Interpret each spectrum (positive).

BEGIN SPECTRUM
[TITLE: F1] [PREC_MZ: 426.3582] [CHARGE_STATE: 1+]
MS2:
60.081  10 [C3H10N+], 85.028  100 [C4H5O2+], 367.286  5 [C22H39O4+], 426.358  94 [precursor]
END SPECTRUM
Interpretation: Ion formula C25H48NO4+; adduct and structure open. Likely class: Fatty Acyls. (p = 1.00). Retention 14.5 min. CE 32.

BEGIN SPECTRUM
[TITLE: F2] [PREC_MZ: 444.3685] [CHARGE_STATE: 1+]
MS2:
60.081  9 [C3H10N+], 85.029  83 [C4H5O2+], 103.039  4 [C4H7O3+], 144.101  4 [C7H14NO2+], 145.050  9 [C6H9O4+]
444.369  100 [precursor]
END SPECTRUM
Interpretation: Level 3: CAR 18:0;O | C25H49NO5 | [M+H]+. The places of the oxygens and of any double bond are not determined. Retention 14.6 min. CE 32.

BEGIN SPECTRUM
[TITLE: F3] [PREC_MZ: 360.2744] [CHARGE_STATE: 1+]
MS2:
58.065  22 [C3H8N+], 80.948  14, 86.060  54 [C4H8NO+], 86.096  17 [C5H12N+], 91.054  33 [C7H7+]
132.066  100 [C5H10NO3+], 184.072  19, 229.000  10, 268.300  20, 314.269  38 [C18H36NO3+]
END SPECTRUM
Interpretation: Ion formula probably C19H38NO5+. Likely class: Carboxylic acids and derivatives. (p = 0.71). Retention 14.6 min. CE 32.
Chance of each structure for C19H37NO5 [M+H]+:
2-[(3-dodecoxy-3-oxopropyl)amino]-3-hydroxybutanoic acid, CCCCCCCCCCCCOC(=O)CCNC(C(=O)O)C(C)O, p=23%
other, p=77%

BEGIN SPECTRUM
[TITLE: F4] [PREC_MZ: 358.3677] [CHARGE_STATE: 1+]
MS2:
57.070  1 [C4H9+], 70.065  2, 71.086  1 [C5H11+], 85.101  1 [C6H13+], 88.076  5
102.092  2, 106.086  4, 314.341  1, 340.358  5 [C22H46NO+], 358.368  100 [precursor]
END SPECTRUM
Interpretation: Ion formula C22H48NO2+; adduct and structure open. (p = 1.00). Retention 14.6 min. CE 32.

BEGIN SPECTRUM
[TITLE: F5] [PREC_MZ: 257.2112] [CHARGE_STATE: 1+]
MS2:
57.034  9 [C3H5O+], 57.070  24 [C4H9+], 71.086  16 [C5H11+], 85.101  11 [C6H13+], 95.086  17 [C7H11+]
109.101  13 [C8H13+], 183.175  12 [C12H23O+], 201.185  10 [C12H25O2+], 243.127  14, 257.211  100 [precursor]
END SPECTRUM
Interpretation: Ion formula C15H29O3+; adduct and structure open. Likely class: Glycerolipids. (p = 1.00). Retention 14.6 min. CE 32.

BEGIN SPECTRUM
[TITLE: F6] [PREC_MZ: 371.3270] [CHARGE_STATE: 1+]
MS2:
268.264  100 [C17H34NO+]
END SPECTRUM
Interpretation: [M]+, C21H43N2O3, CCCCCCCCCCCCCC(=O)NCCC[N+](C)(C)CC(=O)O, Myristamidopropyl betaine [level 2] Chain isomers are possible. Retention 14.6 min. CE 32.

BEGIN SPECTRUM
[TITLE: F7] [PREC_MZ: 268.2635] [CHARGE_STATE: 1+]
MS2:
57.070  2 [C4H9+], 69.070  1 [C5H9+], 71.086  2 [C5H11+], 81.070  1 [C6H9+], 85.101  2 [C6H13+]
95.085  2 [C7H11+], 109.101  1 [C8H13+], 123.117  1 [C9H15+], 211.205  2 [C14H27O+], 268.263  100 [precursor]
END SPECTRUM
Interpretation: Ion formula C17H34NO+; adduct and structure open. (p = 0.99). Retention 14.6 min. CE 32.

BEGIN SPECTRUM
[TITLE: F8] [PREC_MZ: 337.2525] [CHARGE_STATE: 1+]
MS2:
121.101  5 [C9H13+], 157.102  4 [C12H13+], 159.117  5 [C12H15+], 211.148  6 [C16H19+], 213.164  9 [C16H21+]
223.149  4 [C17H19+], 267.215  5, 279.210  4 [C21H27+], 319.242  17 [C24H31+], 337.252  100 [precursor]
END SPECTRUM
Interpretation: Ion formula C24H33O+; adduct and structure open. (p = 0.99). Retention 14.7 min. CE 32.

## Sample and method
Acquired on: Thermo Q Exactive HF-X Orbitrap
Run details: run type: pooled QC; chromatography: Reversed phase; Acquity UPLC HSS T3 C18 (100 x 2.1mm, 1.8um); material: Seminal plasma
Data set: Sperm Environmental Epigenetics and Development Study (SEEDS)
